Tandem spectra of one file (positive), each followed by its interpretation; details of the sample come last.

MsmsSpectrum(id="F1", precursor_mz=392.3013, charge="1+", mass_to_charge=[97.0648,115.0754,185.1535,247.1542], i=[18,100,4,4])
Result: Ion formula probably C20H42NO6+. This ion alone may not settle the call. Confidence 0.67. Eluted at 10.5 min.
Peak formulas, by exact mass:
m/z 97.0648 C6H9O+
m/z 115.0754 C6H11O2+
m/z 185.1535 C11H21O2+
m/z 247.1542 C12H23O5+ (C8H19NO lost)

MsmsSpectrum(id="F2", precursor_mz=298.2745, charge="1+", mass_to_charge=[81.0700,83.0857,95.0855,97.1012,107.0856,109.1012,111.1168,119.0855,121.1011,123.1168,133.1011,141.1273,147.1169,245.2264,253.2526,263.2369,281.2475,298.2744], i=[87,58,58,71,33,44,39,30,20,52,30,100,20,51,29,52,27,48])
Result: The ion is C18H36NO2+. Likely class: Fatty Acyls. Confidence 1.00. Eluted at 10.5 min.
Peak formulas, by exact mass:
m/z 81.0700 C6H9+
m/z 83.0857 C6H11+
m/z 95.0855 C7H11+
m/z 97.1012 C7H13+
m/z 107.0856 C8H11+ (C10H25NO2 lost)
m/z 109.1012 C8H13+ (C10H23NO2 lost)
m/z 111.1168 C8H15+ (C10H21NO2 lost)
m/z 119.0855 C9H11+ (C9H25NO2 lost)
m/z 121.1011 C9H13+ (C9H23NO2 lost)
m/z 123.1168 C9H15+ (C9H21NO2 lost)
m/z 133.1011 C10H13+ (C8H23NO2 lost)
m/z 141.1273 C9H17O+ (C9H19NO lost)
m/z 147.1169 C11H15+ (C7H21NO2 lost)
m/z 245.2264 C18H29+ (2 H2O + NH3 lost)
m/z 253.2526 C17H33O+ (CH3NO lost)
m/z 263.2369 C18H31O+ (H2O + NH3 lost)
m/z 281.2475 C18H33O2+ (NH3 lost)
m/z 298.2744 precursor

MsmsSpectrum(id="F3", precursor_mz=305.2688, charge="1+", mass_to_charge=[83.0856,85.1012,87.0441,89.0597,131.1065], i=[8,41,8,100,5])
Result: Ion C17H37O4+, likely [M+H]+ of C17H36O4; structure open. Likely class: Organooxygen compounds. Confidence 0.99. Eluted at 10.6 min.
Possible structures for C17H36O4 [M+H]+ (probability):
0.17 CCCCCCCCCCOCCOCCOCC(C)O (in silico)
0.03 CCCCCCCCCCOCCOCCOCCCO (in silico)
0.80 something else
Peak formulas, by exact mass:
m/z 83.0856 C6H11+
m/z 85.1012 C6H13+
m/z 87.0441 C4H7O2+
m/z 131.1065 C7H15O2+ (C10H22O2 lost)

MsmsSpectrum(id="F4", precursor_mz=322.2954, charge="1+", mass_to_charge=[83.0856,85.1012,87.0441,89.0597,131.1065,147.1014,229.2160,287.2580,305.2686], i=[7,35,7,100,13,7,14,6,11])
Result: Ion C17H40NO4+, likely [M+NH4]+ of C17H36O4; structure open. Confidence 0.99. Eluted at 10.6 min.
Possible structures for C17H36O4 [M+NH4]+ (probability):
0.16 CCCCCCCCCCOCCOCCOCC(C)O (in silico)
0.84 something else
Peak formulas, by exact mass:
m/z 83.0856 C6H11+
m/z 85.1012 C6H13+
m/z 87.0441 C4H7O2+
m/z 131.1065 C7H15O2+ (C10H25NO2 lost)
m/z 147.1014 C7H15O3+ (C10H25NO lost)
m/z 229.2160 C14H29O2+ (C3H11NO2 lost)
m/z 287.2580 C17H35O3+ (H2O + NH3 lost)
m/z 305.2686 C17H37O4+ (NH3 lost)

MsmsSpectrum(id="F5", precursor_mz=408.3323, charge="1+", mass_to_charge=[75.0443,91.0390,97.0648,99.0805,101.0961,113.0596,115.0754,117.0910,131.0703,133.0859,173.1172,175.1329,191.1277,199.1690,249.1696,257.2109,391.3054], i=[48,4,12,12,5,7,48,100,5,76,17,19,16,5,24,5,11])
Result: Ion C21H46NO6+, likely [M+NH4]+ of C21H42O6; structure open. Confidence 0.98. Eluted at 10.7 min.
Peak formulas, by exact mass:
m/z 75.0443 C3H7O2+
m/z 91.0390 C3H7O3+
m/z 97.0648 C6H9O+
m/z 99.0805 C6H11O+
m/z 101.0961 C6H13O+
m/z 113.0596 C6H9O2+
m/z 115.0754 C6H11O2+
m/z 117.0910 C6H13O2+
m/z 131.0703 C6H11O3+
m/z 173.1172 C9H17O3+
m/z 175.1329 C9H19O3+
m/z 191.1277 C9H19O4+
m/z 199.1690 C12H23O2+
m/z 249.1696 C12H25O5+ (C9H21NO lost)
m/z 391.3054 C21H43O6+ (NH3 lost)

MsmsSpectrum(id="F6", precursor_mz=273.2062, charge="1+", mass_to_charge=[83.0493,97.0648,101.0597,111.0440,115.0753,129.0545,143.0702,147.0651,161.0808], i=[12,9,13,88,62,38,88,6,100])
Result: Ion C15H29O4+, likely [M+H]+ of C15H28O4; structure open. Likely class: Fatty Acyls. Confidence 0.99. Eluted at 10.7 min.
Peak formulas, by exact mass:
m/z 83.0493 C5H7O+ (C10H22O3 lost)
m/z 97.0648 C6H9O+ (C9H20O3 lost)
m/z 101.0597 C5H9O2+ (C10H20O2 lost)
m/z 111.0440 C6H7O2+ (C9H22O2 lost)
m/z 115.0753 C6H11O2+ (C9H18O2 lost)
m/z 129.0545 C6H9O3+ (C9H20O lost)
m/z 143.0702 C7H11O3+ (C8H18O lost)
m/z 147.0651 C6H11O4+ (C9H18 lost)
m/z 161.0808 C7H13O4+ (C8H16 lost)

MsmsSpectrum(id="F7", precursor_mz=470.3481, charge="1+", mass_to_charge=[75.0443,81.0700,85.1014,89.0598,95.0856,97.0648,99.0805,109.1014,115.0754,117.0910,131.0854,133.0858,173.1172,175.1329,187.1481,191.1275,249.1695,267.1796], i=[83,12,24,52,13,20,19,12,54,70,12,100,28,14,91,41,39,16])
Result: Ion formula probably C26H48NO6+. Confidence 0.88. Eluted at 10.8 min.
Peak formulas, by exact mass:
m/z 75.0443 C3H7O2+
m/z 81.0700 C6H9+
m/z 85.1014 C6H13+
m/z 95.0856 C7H11+
m/z 97.0648 C6H9O+
m/z 99.0805 C6H11O+
m/z 109.1014 C8H13+
m/z 115.0754 C6H11O2+
m/z 117.0910 C6H13O2+
m/z 131.0854 C10H11+
m/z 173.1172 C9H17O3+
m/z 175.1329 C9H19O3+
m/z 187.1481 C14H19+
m/z 191.1275 C9H19O4+
m/z 249.1695 C12H25O5+
m/z 267.1796 C12H27O6+

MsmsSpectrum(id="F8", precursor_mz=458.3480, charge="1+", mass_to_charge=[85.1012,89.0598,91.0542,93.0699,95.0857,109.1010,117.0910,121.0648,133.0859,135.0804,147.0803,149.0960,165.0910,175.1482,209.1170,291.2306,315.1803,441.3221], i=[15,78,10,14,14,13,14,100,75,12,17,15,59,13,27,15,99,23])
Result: The ion is C25H48NO6+. Likely class: Benzene and substituted derivatives. Confidence 1.00. Eluted at 10.8 min.
Peak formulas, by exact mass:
m/z 85.1012 C6H13+
m/z 91.0542 C7H7+
m/z 93.0699 C7H9+
m/z 95.0857 C7H11+
m/z 109.1010 C8H13+
m/z 117.0910 C6H13O2+
m/z 121.0648 C8H9O+
m/z 135.0804 C9H11O+
m/z 147.0803 C10H11O+
m/z 149.0960 C10H13O+
m/z 165.0910 C10H13O2+
m/z 175.1482 C13H19+
m/z 209.1170 C12H17O3+
m/z 315.1803 C16H27O6+ (C9H21N lost)
m/z 441.3221 C25H45O6+ (NH3 lost)

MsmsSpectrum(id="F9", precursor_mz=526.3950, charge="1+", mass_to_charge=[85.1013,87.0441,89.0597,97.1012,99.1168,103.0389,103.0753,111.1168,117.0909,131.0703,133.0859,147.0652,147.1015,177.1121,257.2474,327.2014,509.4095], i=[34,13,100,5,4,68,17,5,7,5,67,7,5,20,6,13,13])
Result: Ion C26H56NO9+, likely [M+NH4]+ of C26H52O9; structure open. Confidence 0.97. Eluted at 10.8 min.
Possible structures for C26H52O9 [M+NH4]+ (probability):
0.18 CCCCCCCCCCCCOCCOCCOCCOCCOCCOCCOCC(=O)O
0.82 something else
Peak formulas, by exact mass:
m/z 85.1013 C6H13+
m/z 87.0441 C4H7O2+
m/z 89.0597 C4H9O2+
m/z 97.1012 C7H13+
m/z 99.1168 C7H15+
m/z 103.0389 C4H7O3+
m/z 103.0753 C5H11O2+
m/z 111.1168 C8H15+
m/z 117.0909 C6H13O2+
m/z 131.0703 C6H11O3+
m/z 133.0859 C6H13O3+
m/z 147.0652 C6H11O4+
m/z 147.1015 C7H15O3+
m/z 177.1121 C8H17O4+
m/z 257.2474 C16H33O2+
m/z 327.2014 C14H31O8+ (C12H25NO lost)

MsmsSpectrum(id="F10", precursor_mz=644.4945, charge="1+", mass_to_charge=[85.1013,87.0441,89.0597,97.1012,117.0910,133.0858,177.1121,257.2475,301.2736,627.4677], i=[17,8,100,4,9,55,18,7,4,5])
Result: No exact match. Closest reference: Polidocanol, CCCCCCCCCCCCOCCOCCOCCOCCOCCOCCOCCOCCOCCO ([M+NH4]+ 600.4681), shifted by +44.0262 (+C2H4O). That gives C32H66O11 ([M+NH4]+). The scaffold is a hypothesis. Eluted at 10.8 min.
Peak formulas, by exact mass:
m/z 85.1013 C6H13+
m/z 87.0441 C4H7O2+
m/z 89.0597 C4H9O2+
m/z 97.1012 C7H13+
m/z 117.0910 C6H13O2+
m/z 133.0858 C6H13O3+
m/z 177.1121 C8H17O4+
m/z 257.2475 C16H33O2+
m/z 301.2736 C18H37O3+
m/z 627.4677 C32H67O11+ (NH3 lost)

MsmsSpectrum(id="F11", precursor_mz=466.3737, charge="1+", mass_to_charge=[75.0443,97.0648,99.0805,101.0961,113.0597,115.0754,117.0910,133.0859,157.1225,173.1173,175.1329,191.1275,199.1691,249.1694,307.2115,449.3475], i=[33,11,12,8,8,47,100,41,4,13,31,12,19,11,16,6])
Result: Ion C24H52NO7+, likely [M+NH4]+ of C24H48O7; structure open. Confidence 1.00. Eluted at 10.9 min.
Peak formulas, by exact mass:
m/z 75.0443 C3H7O2+
m/z 97.0648 C6H9O+
m/z 99.0805 C6H11O+
m/z 101.0961 C6H13O+
m/z 113.0597 C6H9O2+
m/z 115.0754 C6H11O2+
m/z 117.0910 C6H13O2+
m/z 157.1225 C9H17O2+
m/z 173.1173 C9H17O3+
m/z 175.1329 C9H19O3+
m/z 191.1275 C9H19O4+
m/z 199.1691 C12H23O2+
m/z 249.1694 C12H25O5+
m/z 307.2115 C15H31O6+ (C9H21NO lost)
m/z 449.3475 C24H49O7+ (NH3 lost)

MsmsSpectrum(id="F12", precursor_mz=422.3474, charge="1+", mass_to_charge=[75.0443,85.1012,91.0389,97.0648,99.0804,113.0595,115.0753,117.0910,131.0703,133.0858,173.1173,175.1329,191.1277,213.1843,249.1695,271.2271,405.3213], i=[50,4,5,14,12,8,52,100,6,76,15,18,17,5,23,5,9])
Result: Ion C22H48NO6+, likely [M+NH4]+ of C22H44O6; structure open. Confidence 0.87. Eluted at 10.9 min.
Peak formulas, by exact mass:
m/z 75.0443 C3H7O2+
m/z 85.1012 C6H13+
m/z 91.0389 C3H7O3+
m/z 97.0648 C6H9O+
m/z 99.0804 C6H11O+
m/z 113.0595 C6H9O2+
m/z 115.0753 C6H11O2+
m/z 117.0910 C6H13O2+
m/z 131.0703 C6H11O3+
m/z 173.1173 C9H17O3+
m/z 175.1329 C9H19O3+
m/z 191.1277 C9H19O4+
m/z 213.1843 C13H25O2+
m/z 249.1695 C12H25O5+ (C10H23NO lost)
m/z 405.3213 C22H45O6+ (NH3 lost)

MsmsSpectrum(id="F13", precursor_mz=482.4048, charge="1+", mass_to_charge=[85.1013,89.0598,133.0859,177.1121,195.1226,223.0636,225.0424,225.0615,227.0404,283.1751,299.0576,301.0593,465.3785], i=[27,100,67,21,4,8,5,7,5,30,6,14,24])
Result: Ion C25H56NO7+, likely [M+NH4]+ of C25H52O7; structure open. Likely class: Organooxygen compounds. Confidence 0.97. Eluted at 10.9 min.
Possible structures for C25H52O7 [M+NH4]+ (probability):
0.30 CCCCCCCCCCCCCOCCOCCOCCOCCOCCOCCO
0.09 CC(C)CCCCCCCCCCOCCOCCOCCOCCOCCOCCO
0.61 something else
Peak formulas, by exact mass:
m/z 85.1013 C6H13+
m/z 195.1226 C8H19O5+
m/z 283.1751 C12H27O7+ (C13H29N lost)
m/z 465.3785 C25H53O7+ (NH3 lost)

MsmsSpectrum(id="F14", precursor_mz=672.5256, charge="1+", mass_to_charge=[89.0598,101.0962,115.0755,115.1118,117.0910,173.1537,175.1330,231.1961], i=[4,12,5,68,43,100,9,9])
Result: Ion C34H74NO11+, likely [M+NH4]+ of C34H70O11; structure open. Likely class: Organooxygen compounds. Confidence 0.95. Eluted at 11.0 min.
Possible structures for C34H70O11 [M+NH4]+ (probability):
0.15 CCCCOC(C)COC(C)COC(C)COC(C)COC(C)COC(C)COC(C)COC(C)COC(C)COC(C)CO
0.12 CCCCOCC(C)OCC(C)OCC(C)OCC(C)OCC(C)OCC(C)OCC(C)OCC(C)OCC(C)OCC(C)O (in silico)
0.73 something else
Peak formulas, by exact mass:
m/z 89.0598 C4H9O2+
m/z 101.0962 C6H13O+
m/z 115.0755 C6H11O2+
m/z 115.1118 C7H15O+
m/z 117.0910 C6H13O2+
m/z 173.1537 C10H21O2+
m/z 175.1330 C9H19O3+
m/z 231.1961 C13H27O3+

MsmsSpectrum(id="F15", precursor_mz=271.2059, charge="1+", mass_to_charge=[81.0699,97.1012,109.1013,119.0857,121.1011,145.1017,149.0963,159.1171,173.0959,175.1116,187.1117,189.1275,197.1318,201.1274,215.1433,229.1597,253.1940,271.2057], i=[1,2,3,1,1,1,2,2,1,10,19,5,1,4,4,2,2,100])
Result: The ion is C19H27O+. Confidence 1.00. Eluted at 11.0 min.
Peak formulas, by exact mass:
m/z 81.0699 C6H9+ (C13H18O lost)
m/z 97.1012 C7H13+ (C12H14O lost)
m/z 109.1013 C8H13+ (C11H14O lost)
m/z 119.0857 C9H11+ (C10H16O lost)
m/z 121.1011 C9H13+ (C10H14O lost)
m/z 145.1017 C11H13+ (C8H14O lost)
m/z 149.0963 C10H13O+ (C9H14 lost)
m/z 159.1171 C12H15+ (C7H12O lost)
m/z 173.0959 C12H13O+ (C7H14 lost)
m/z 175.1116 C12H15O+ (C7H12 lost)
m/z 187.1117 C13H15O+ (C6H12 lost)
m/z 189.1275 C13H17O+ (C6H10 lost)
m/z 197.1318 C15H17+ (C4H10O lost)
m/z 201.1274 C14H17O+ (C5H10 lost)
m/z 215.1433 C15H19O+ (C4H8 lost)
m/z 229.1597 C16H21O+ (C3H6 lost)
m/z 271.2057 precursor

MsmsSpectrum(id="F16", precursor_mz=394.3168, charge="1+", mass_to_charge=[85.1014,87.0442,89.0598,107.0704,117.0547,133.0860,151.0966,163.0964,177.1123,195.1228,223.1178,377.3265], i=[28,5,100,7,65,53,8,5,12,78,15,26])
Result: Ion C20H44NO6+, likely [M+NH4]+ of C20H40O6; structure open. Likely class: Carboxylic acids and derivatives. Confidence 0.97. Eluted at 11.0 min.
Possible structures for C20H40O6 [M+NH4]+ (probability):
0.12 CCCCCCCCCCCOCCOCCOCCOCC(=O)OC (in silico)
0.88 something else
Peak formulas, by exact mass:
m/z 85.1014 C6H13+
m/z 87.0442 C4H7O2+
m/z 89.0598 C4H9O2+
m/z 107.0704 C4H11O3+
m/z 117.0547 C5H9O3+
m/z 133.0860 C6H13O3+
m/z 151.0966 C6H15O4+
m/z 163.0964 C7H15O4+
m/z 177.1123 C8H17O4+
m/z 195.1228 C8H19O5+ (C12H25NO lost)
m/z 223.1178 C9H19O6+ (C11H25N lost)

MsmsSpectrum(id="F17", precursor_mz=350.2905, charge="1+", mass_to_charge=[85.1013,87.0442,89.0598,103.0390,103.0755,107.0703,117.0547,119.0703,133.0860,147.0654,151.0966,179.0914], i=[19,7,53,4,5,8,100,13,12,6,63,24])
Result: Ion C18H40NO5+, likely [M+NH4]+ of C18H36O5; structure open. Likely class: Carboxylic acids and derivatives. Confidence 0.97. Eluted at 11.0 min.
Possible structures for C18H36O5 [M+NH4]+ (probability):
0.08 CCCCCCCCCCCOCCOCCOCC(=O)OC (in silico)
0.04 CCCCCCCCCCCOCCOCCOCCOC=O (in silico)
0.88 something else
Peak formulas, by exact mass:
m/z 85.1013 C6H13+
m/z 87.0442 C4H7O2+
m/z 103.0390 C4H7O3+
m/z 103.0755 C5H11O2+
m/z 107.0703 C4H11O3+
m/z 117.0547 C5H9O3+
m/z 119.0703 C5H11O3+
m/z 147.0654 C6H11O4+
m/z 151.0966 C6H15O4+ (C12H25NO lost)
m/z 179.0914 C7H15O5+ (C11H25N lost)

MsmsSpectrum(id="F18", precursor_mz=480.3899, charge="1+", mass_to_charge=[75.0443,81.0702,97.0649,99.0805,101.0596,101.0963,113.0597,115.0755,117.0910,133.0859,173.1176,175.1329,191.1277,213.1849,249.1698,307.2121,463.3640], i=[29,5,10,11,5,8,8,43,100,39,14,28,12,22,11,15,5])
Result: Ion C25H54NO7+, likely [M+NH4]+ of C25H50O7; structure open. Confidence 0.98. Eluted at 11.1 min.
Peak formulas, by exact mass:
m/z 75.0443 C3H7O2+
m/z 81.0702 C6H9+
m/z 97.0649 C6H9O+
m/z 99.0805 C6H11O+
m/z 101.0596 C5H9O2+
m/z 101.0963 C6H13O+
m/z 113.0597 C6H9O2+
m/z 115.0755 C6H11O2+
m/z 117.0910 C6H13O2+
m/z 173.1176 C9H17O3+
m/z 175.1329 C9H19O3+
m/z 191.1277 C9H19O4+
m/z 213.1849 C13H25O2+
m/z 249.1698 C12H25O5+
m/z 307.2121 C15H31O6+ (C10H23NO lost)
m/z 463.3640 C25H51O7+ (NH3 lost)

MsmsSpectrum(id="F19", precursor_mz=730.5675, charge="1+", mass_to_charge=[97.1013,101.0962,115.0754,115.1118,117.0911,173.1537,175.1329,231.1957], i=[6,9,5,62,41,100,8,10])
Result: Ion C37H80NO12+, likely [M+NH4]+ of C37H76O12; structure open. Likely class: Organooxygen compounds. Confidence 0.91. Eluted at 11.1 min.
Possible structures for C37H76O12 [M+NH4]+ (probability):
0.38 CCCCOCC(C)OCC(C)OCC(C)OCC(C)OCC(C)OCC(C)OCC(C)OCC(C)OCC(C)OCC(C)OCC(C)O
0.13 CCCCOC(C)COC(C)COC(C)COC(C)COC(C)COC(C)COC(C)COC(C)COC(C)COC(C)COC(C)CO
0.03 CCCCOCCCOCCCOCCCOCCCOCCCOCCCOCCCOCCCOCCCOCCCOCCCO
0.46 something else
Peak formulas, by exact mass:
m/z 97.1013 C7H13+
m/z 101.0962 C6H13O+
m/z 115.0754 C6H11O2+
m/z 115.1118 C7H15O+
m/z 117.0911 C6H13O2+
m/z 173.1537 C10H21O2+
m/z 175.1329 C9H19O3+
m/z 231.1957 C13H27O3+

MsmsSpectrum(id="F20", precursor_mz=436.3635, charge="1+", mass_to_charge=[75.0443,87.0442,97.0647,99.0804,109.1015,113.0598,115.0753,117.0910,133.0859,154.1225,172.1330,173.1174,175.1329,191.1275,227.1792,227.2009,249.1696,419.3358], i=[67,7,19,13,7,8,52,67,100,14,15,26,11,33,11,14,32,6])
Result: The ion is C23H50NO6+. Confidence 0.98. Eluted at 11.1 min.
Peak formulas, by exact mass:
m/z 75.0443 C3H7O2+
m/z 87.0442 C4H7O2+
m/z 97.0647 C6H9O+
m/z 99.0804 C6H11O+
m/z 109.1015 C8H13+
m/z 113.0598 C6H9O2+
m/z 115.0753 C6H11O2+
m/z 117.0910 C6H13O2+
m/z 154.1225 C9H16NO+
m/z 172.1330 C9H18NO2+
m/z 173.1174 C9H17O3+
m/z 175.1329 C9H19O3+
m/z 191.1275 C9H19O4+
m/z 227.1792 C17H23+
m/z 227.2009 C14H27O2+
m/z 249.1696 C12H25O5+ (C11H25NO lost)
m/z 419.3358 C23H47O6+ (NH3 lost)

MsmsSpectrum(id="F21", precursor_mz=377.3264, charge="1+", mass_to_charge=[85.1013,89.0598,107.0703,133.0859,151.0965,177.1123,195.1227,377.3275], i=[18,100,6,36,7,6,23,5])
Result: Ion C21H45O5+, likely [M+H]+ of C21H44O5; structure open. Likely class: Organooxygen compounds. Confidence 0.98. Eluted at 11.2 min.
Possible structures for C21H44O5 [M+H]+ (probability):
0.43 2-[2-[2-(2-tridecoxyethoxy)ethoxy]ethoxy]ethanol, CCCCCCCCCCCCCOCCOCCOCCOCCO
0.05 2-[2-[2-[2-(11-methyldodecoxy)ethoxy]ethoxy]ethoxy]ethanol, CC(C)CCCCCCCCCCOCCOCCOCCOCCO
0.52 something else
Peak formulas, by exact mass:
m/z 85.1013 C6H13+
m/z 107.0703 C4H11O3+
m/z 151.0965 C6H15O4+
m/z 195.1227 C8H19O5+ (C13H26 lost)
m/z 377.3275 precursor

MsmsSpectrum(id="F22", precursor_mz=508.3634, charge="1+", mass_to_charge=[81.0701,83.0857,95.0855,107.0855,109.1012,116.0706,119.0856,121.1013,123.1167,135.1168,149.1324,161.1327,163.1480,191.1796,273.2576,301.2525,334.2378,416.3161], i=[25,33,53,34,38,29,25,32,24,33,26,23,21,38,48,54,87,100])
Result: The ion is C29H50NO6+. Confidence 0.99. Eluted at 11.2 min.
Peak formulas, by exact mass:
m/z 81.0701 C6H9+
m/z 83.0857 C6H11+
m/z 95.0855 C7H11+
m/z 107.0855 C8H11+
m/z 109.1012 C8H13+
m/z 116.0706 C5H10NO2+
m/z 119.0856 C9H11+
m/z 121.1013 C9H13+
m/z 123.1167 C9H15+
m/z 135.1168 C10H15+
m/z 149.1324 C11H17+
m/z 161.1327 C12H17+
m/z 163.1480 C12H19+
m/z 191.1796 C14H23+
m/z 273.2576 C20H33+
m/z 301.2525 C21H33O+
m/z 334.2378 C20H32NO3+ (C9H18O3 lost)
m/z 416.3161 C26H42NO3+ (C3H8O3 lost)

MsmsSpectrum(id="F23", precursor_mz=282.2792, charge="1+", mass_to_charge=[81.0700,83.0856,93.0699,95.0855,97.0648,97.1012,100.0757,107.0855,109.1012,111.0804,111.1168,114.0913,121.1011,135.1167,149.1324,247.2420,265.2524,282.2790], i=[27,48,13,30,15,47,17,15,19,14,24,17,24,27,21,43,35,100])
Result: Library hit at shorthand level: FA 18:1 amide | C18H35NO | [M+H]+. Belongs to fatty acid amide. Eluted at 11.3 min.
Peak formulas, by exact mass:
m/z 81.0700 C6H9+
m/z 83.0856 C6H11+ (C12H25NO lost)
m/z 93.0699 C7H9+ (C11H27NO lost)
m/z 95.0855 C7H11+ (C11H25NO lost)
m/z 97.0648 C6H9O+ (C12H27N lost)
m/z 97.1012 C7H13+ (C11H23NO lost)
m/z 100.0757 C5H10NO+ (C13H26 lost)
m/z 107.0855 C8H11+ (C10H25NO lost)
m/z 109.1012 C8H13+ (C10H23NO lost)
m/z 111.0804 C7H11O+ (C11H25N lost)
m/z 111.1168 C8H15+ (C10H21NO lost)
m/z 114.0913 C6H12NO+ (C12H24 lost)
m/z 121.1011 C9H13+ (C9H23NO lost)
m/z 135.1167 C10H15+ (C8H21NO lost)
m/z 149.1324 C11H17+ (C7H19NO lost)
m/z 247.2420 C18H31+ (H2O + NH3 lost)
m/z 265.2524 C18H33O+ (NH3 lost)
m/z 282.2790 precursor

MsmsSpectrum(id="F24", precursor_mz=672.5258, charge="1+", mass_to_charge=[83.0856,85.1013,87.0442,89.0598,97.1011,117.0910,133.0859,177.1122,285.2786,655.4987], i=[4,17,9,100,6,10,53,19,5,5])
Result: Ion C34H74NO11+, likely [M+NH4]+ of C34H70O11; structure open. Likely class: Organooxygen compounds. Confidence 0.98. Eluted at 11.3 min.
Possible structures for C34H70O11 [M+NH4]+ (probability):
0.50 CCCCCCCCCCCCCCOCCOCCOCCOCCOCCOCCOCCOCCOCCOCCO
0.50 something else
Peak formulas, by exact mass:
m/z 83.0856 C6H11+
m/z 85.1013 C6H13+
m/z 87.0442 C4H7O2+
m/z 89.0598 C4H9O2+
m/z 97.1011 C7H13+
m/z 117.0910 C6H13O2+
m/z 133.0859 C6H13O3+
m/z 177.1122 C8H17O4+
m/z 285.2786 C18H37O2+
m/z 655.4987 C34H71O11+ (NH3 lost)

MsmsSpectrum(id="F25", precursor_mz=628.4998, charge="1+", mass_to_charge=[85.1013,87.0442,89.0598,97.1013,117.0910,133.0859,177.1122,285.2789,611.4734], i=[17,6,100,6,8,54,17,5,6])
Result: Level 3: related to the [M+NH4]+ ion of Polidocanol, CCCCCCCCCCCCOCCOCCOCCOCCOCCOCCOCCOCCOCCO, with +C2H4 (+28.0313 Da). Likely C32H66O10, observed as [M+NH4]+. Reads as C2H4 more (chain two carbons longer, or two methyls). Eluted at 11.3 min.
Peak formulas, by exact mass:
m/z 85.1013 C6H13+
m/z 87.0442 C4H7O2+
m/z 89.0598 C4H9O2+
m/z 97.1013 C7H13+
m/z 117.0910 C6H13O2+
m/z 133.0859 C6H13O3+
m/z 177.1122 C8H17O4+
m/z 285.2789 C18H37O2+
m/z 611.4734 C32H67O10+ (NH3 lost)

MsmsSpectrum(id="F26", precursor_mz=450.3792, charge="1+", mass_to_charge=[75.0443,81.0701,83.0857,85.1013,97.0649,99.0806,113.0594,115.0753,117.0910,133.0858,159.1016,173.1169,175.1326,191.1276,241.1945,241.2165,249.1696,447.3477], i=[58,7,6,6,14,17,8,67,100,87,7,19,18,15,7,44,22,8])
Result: Ion C24H52NO6+, likely [M+NH4]+ of C24H48O6; structure open. Confidence 0.90. Eluted at 11.3 min.
Peak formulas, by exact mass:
m/z 75.0443 C3H7O2+
m/z 81.0701 C6H9+
m/z 83.0857 C6H11+
m/z 85.1013 C6H13+
m/z 97.0649 C6H9O+
m/z 99.0806 C6H11O+
m/z 113.0594 C6H9O2+
m/z 115.0753 C6H11O2+
m/z 117.0910 C6H13O2+
m/z 159.1016 C8H15O3+
m/z 173.1169 C9H17O3+
m/z 175.1326 C9H19O3+
m/z 191.1276 C9H19O4+
m/z 241.1945 C18H25+
m/z 241.2165 C15H29O2+
m/z 249.1696 C12H25O5+

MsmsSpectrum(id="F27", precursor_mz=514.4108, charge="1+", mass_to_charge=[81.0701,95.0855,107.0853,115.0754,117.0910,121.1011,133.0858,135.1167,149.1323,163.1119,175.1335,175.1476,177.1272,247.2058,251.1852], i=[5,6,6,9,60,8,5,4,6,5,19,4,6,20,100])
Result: Ion formula probably C29H56NO6+. Confidence 0.82. Eluted at 11.4 min.
Peak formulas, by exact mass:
m/z 81.0701 C6H9+
m/z 95.0855 C7H11+
m/z 107.0853 C8H11+
m/z 115.0754 C6H11O2+
m/z 117.0910 C6H13O2+
m/z 121.1011 C9H13+
m/z 135.1167 C10H15+
m/z 149.1323 C11H17+
m/z 163.1119 C11H15O+
m/z 175.1335 C9H19O3+
m/z 175.1476 C13H19+
m/z 177.1272 C12H17O+
m/z 247.2058 C17H27O+
m/z 251.1852 C12H27O5+

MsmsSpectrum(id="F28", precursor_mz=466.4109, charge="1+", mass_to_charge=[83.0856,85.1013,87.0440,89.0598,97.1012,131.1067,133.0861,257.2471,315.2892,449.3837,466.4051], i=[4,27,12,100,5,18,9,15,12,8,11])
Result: Ion C25H56NO6+, likely [M+NH4]+ of C25H52O6; structure open. Likely class: Organooxygen compounds. Confidence 0.96. Eluted at 11.4 min.
Possible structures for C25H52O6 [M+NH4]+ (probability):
0.11 CCCCCCCCCCCCOCCOCCOCC(C)OCC(C)OCC(C)O (in silico)
0.06 CCCCCCCCCCCCOCC(C)OCC(C)OCC(C)OCCOCCO
0.83 something else
Peak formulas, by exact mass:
m/z 83.0856 C6H11+
m/z 85.1013 C6H13+
m/z 87.0440 C4H7O2+
m/z 97.1012 C7H13+
m/z 131.1067 C7H15O2+
m/z 449.3837 C25H53O6+ (NH3 lost)
m/z 466.4051 precursor

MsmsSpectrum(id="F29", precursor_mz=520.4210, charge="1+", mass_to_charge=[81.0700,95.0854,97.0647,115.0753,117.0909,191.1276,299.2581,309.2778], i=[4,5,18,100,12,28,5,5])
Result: Ion C28H58NO7+, likely [M+NH4]+ of C28H54O7; structure open. Confidence 0.98. Eluted at 11.5 min.
Peak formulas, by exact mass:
m/z 81.0700 C6H9+
m/z 95.0854 C7H11+
m/z 97.0647 C6H9O+
m/z 115.0753 C6H11O2+
m/z 117.0909 C6H13O2+
m/z 191.1276 C9H19O4+
m/z 299.2581 C18H35O3+

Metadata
Source given for the study: environmental samples
Instrument: Q Exactive
Preparation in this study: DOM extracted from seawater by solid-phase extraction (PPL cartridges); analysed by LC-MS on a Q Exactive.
Extract: solid-phase extraction (PPL)
Material: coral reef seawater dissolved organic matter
Setting: coral reef
Method: Q Exactive LC-MS
Study: DOM - Curacao Coral Reef
Keywords: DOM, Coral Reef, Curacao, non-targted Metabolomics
